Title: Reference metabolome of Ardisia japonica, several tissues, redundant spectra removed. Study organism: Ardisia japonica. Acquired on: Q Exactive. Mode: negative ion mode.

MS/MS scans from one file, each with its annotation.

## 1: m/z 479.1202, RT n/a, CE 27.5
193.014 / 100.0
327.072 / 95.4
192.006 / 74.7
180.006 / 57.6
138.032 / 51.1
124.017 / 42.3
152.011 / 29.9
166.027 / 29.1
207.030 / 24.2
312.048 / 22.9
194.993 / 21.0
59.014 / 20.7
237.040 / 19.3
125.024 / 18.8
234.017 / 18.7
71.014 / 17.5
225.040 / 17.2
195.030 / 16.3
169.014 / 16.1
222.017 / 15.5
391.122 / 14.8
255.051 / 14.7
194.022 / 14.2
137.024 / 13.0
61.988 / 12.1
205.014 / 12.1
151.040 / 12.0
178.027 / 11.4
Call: Ion formula probably C22H23O12-. Estimated probability 0.88.

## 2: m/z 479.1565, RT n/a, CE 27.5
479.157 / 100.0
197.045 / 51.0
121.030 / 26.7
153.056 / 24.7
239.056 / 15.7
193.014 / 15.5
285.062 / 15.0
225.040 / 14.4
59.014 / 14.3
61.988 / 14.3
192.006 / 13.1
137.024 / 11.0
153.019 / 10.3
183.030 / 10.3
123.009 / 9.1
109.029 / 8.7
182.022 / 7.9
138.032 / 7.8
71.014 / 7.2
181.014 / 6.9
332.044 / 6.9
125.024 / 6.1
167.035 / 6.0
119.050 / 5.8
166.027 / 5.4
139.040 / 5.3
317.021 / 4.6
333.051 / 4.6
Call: The ion is C23H27O11-. Likely class: Tannins. Estimated probability 1.00.

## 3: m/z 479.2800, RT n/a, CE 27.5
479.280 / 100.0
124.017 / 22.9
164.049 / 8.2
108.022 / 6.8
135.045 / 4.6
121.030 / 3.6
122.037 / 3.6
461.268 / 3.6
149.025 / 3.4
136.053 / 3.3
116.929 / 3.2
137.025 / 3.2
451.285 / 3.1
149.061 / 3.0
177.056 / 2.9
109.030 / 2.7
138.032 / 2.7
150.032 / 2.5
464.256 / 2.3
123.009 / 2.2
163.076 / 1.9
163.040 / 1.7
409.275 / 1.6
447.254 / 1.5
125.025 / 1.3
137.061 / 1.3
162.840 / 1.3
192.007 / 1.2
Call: Ion formula probably C30H39O5-. Estimated probability 0.84.

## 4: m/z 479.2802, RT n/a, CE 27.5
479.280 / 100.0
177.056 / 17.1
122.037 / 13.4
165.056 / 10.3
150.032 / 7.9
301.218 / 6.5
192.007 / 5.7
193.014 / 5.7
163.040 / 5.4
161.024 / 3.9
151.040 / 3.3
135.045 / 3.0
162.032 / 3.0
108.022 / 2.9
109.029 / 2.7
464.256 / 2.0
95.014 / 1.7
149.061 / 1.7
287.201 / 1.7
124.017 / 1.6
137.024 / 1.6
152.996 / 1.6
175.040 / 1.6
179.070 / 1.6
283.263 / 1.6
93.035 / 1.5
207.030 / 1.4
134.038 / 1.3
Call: Ion formula probably C30H39O5-. Estimated probability 0.84.

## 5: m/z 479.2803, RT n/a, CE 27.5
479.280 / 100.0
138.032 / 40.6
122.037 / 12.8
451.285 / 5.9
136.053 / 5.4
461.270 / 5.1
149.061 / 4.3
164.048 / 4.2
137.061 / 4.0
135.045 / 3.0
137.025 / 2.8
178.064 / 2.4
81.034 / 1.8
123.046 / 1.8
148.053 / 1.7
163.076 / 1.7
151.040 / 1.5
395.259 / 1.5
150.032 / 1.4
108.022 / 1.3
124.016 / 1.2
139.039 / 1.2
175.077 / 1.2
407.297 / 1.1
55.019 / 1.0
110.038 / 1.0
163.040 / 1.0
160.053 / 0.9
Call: C30H39O5-; most likely C30H40O5 as [M-H]-. No structure assigned. Estimated probability 0.89.
Chance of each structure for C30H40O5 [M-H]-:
  CC1=C(O)C(=O)C(CCCCC=CCC=CCCCCCCCc2cc(O)c(C)c(O)c2)=CC1=O (in silico), p=0.12
  none of these, p=0.88

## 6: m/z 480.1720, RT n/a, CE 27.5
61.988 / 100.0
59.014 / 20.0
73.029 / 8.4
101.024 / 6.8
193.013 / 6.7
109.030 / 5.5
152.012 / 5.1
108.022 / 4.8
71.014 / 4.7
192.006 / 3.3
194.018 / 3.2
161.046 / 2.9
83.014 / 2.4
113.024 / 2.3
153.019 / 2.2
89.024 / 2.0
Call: The ion is best explained as C19H30NO13-.

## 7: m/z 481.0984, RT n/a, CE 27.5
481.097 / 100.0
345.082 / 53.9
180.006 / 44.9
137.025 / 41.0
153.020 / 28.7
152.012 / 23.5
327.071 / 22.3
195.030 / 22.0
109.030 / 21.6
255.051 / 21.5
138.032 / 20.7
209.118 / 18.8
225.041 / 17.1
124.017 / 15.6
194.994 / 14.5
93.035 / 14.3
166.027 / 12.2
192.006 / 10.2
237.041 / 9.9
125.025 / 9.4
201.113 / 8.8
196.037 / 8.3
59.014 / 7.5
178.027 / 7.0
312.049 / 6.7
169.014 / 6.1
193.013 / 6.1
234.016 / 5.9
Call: The ion is C21H21O13-. Estimated probability 0.90.

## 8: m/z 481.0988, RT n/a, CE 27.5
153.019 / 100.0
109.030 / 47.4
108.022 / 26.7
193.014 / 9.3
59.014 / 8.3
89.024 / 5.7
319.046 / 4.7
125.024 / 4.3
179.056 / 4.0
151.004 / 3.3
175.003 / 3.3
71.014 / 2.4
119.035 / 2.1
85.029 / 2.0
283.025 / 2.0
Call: C21H21O13-; most likely C21H22O13 as [M-H]-. No structure assigned. Estimated probability 0.93.

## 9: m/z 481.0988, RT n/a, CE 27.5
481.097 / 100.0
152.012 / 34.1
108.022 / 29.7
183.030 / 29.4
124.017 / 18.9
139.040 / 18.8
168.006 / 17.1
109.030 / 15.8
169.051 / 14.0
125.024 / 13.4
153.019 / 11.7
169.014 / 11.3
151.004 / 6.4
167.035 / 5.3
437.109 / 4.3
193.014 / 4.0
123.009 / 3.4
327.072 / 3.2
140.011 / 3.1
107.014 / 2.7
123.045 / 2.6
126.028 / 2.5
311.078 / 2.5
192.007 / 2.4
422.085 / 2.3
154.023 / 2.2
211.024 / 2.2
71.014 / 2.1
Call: C21H21O13-; most likely C21H22O13 as [M-H]-. No structure assigned. Likely class: Organooxygen compounds. Estimated probability 0.99.

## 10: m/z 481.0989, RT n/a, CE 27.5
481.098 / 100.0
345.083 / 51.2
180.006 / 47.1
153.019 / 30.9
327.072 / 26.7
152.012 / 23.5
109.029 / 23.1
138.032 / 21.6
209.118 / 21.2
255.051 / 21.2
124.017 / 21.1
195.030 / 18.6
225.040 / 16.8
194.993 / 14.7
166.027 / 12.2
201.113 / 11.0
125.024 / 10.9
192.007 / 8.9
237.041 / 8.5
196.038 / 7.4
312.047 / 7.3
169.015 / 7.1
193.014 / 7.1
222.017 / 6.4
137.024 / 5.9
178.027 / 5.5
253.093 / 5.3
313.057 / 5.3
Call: The ion is C21H21O13-. Estimated probability 1.00.

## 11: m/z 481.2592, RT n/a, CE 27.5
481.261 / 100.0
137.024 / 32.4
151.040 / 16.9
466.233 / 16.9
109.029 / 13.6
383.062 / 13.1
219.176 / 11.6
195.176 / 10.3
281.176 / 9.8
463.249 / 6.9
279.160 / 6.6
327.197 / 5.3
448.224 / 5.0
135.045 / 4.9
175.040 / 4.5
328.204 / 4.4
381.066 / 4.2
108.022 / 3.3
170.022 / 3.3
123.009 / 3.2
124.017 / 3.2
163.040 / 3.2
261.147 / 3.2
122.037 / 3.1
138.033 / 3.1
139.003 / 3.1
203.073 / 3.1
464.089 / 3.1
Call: The ion is C29H37O6-. Estimated probability 0.91.

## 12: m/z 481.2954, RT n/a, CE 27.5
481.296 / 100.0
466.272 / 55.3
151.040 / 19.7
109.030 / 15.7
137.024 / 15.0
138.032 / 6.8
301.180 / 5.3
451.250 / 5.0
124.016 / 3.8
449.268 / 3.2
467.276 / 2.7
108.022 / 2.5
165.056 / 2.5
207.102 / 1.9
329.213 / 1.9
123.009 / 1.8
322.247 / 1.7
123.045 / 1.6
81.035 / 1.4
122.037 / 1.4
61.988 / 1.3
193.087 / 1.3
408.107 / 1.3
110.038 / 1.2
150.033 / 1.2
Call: C30H41O5-; most likely C30H42O5 as [M-H]-. No structure assigned. Estimated probability 0.98.

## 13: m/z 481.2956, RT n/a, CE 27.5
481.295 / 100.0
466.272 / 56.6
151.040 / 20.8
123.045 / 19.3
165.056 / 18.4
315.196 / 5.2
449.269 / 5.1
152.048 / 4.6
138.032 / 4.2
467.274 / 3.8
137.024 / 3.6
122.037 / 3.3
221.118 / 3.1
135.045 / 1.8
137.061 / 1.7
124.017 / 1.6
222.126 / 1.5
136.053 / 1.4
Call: C30H41O5-; most likely C30H42O5 as [M-H]-. No structure assigned. Estimated probability 0.98.

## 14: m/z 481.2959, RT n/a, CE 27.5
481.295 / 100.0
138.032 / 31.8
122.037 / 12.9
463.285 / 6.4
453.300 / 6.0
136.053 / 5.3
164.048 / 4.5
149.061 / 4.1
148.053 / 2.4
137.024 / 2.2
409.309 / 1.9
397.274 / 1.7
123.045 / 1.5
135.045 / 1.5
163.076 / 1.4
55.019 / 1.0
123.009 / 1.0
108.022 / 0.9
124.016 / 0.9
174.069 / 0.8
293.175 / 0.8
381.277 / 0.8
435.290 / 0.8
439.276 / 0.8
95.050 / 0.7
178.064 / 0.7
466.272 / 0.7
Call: C30H41O5-; most likely C30H42O5 as [M-H]-. No structure assigned. Estimated probability 0.99.
Chance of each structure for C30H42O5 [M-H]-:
  CC1=C(O)C(=O)C(CCCCCCCC=CCCCCCCCc2cc(O)c(C)c(O)c2)=CC1=O (in silico), p=0.19
  none of these, p=0.81

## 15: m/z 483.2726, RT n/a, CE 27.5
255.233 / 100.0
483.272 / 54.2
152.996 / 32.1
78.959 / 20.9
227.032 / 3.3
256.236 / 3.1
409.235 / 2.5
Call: [M-H]- of LPG 16:0, C22H45O9P (rule-based lipid annotation).

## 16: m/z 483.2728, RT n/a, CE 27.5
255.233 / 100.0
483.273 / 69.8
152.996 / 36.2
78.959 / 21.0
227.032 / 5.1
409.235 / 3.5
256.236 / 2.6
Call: lysophosphatidylglycerol; LPG 16:0; C22H45O9P; [M-H]-. Branching and the place of the chain on the backbone are not determined.

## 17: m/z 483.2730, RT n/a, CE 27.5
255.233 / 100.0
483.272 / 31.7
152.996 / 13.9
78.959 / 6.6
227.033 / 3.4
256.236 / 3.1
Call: [M-H]- of LPG 16:0, C22H45O9P (rule-based lipid annotation).

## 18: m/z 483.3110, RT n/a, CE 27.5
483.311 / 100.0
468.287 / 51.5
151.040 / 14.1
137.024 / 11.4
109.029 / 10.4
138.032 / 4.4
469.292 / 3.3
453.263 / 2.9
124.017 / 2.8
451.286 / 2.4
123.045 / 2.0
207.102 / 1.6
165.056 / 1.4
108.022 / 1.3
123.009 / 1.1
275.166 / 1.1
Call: C30H43O5-; most likely C30H44O5 as [M-H]-. No structure assigned. Likely class: Phenols. Estimated probability 1.00.
Chance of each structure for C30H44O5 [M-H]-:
  COc1cc(O)cc(CCCCCCCC=CCCCCCCCc2cc(OC)cc(O)c2O)c1 (in silico), p=0.08
  COc1cc(O)cc(CCCCCCCC=CCCCCCCCc2cc(O)c(O)c(OC)c2)c1 (in silico), p=0.04
  COc1cc(O)cc(CCCCCCCC=CCCCCCCCc2cc(O)cc(OC)c2O)c1 (in silico), p=0.04
  none of these, p=0.84

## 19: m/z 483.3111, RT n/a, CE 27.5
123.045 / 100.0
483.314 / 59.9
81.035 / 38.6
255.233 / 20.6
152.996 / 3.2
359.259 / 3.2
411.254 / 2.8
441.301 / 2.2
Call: C30H43O5-; most likely C30H44O5 as [M-H]-. No structure assigned. Estimated probability 0.93.
Chance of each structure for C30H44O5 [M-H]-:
  O=C(CCCCCCCCCCCCCCCCc1cc(O)cc(O)c1)Cc1cc(O)cc(O)c1 (in silico), p=0.17
  none of these, p=0.83

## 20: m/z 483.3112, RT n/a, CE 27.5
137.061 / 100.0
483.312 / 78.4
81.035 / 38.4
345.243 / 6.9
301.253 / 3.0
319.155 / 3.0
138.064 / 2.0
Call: C30H43O5-; most likely C30H44O5 as [M-H]-. No structure assigned. Estimated probability 0.97.
Chance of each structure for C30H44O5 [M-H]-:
  Cc1c(O)cc(CCCCCCCC=CCCCCCC(O)Cc2cc(O)c(C)c(O)c2)cc1O (in silico), p=0.12
  none of these, p=0.88

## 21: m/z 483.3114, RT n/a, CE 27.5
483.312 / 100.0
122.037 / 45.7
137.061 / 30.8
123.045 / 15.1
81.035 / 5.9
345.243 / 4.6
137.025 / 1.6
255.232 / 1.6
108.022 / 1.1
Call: C30H43O5-; most likely C30H44O5 as [M-H]-. No structure assigned. Estimated probability 0.99.
Chance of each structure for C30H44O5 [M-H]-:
  COc1cc(O)cc(CCCCCCCCCCCCCCC(=O)Cc2cc(O)cc(OC)c2)c1 (in silico), p=0.16
  none of these, p=0.84

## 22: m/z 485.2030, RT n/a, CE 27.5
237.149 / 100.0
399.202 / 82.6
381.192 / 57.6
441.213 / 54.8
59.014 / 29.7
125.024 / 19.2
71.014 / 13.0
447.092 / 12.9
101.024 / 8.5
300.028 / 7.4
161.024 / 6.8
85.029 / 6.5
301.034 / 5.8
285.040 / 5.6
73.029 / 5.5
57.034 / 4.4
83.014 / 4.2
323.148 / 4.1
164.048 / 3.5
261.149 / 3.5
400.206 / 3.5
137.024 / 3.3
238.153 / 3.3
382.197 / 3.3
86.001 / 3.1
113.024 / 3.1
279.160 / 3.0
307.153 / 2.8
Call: C23H33O11-; most likely C23H34O11 as [M-H]-. No structure assigned. Estimated probability 0.99.
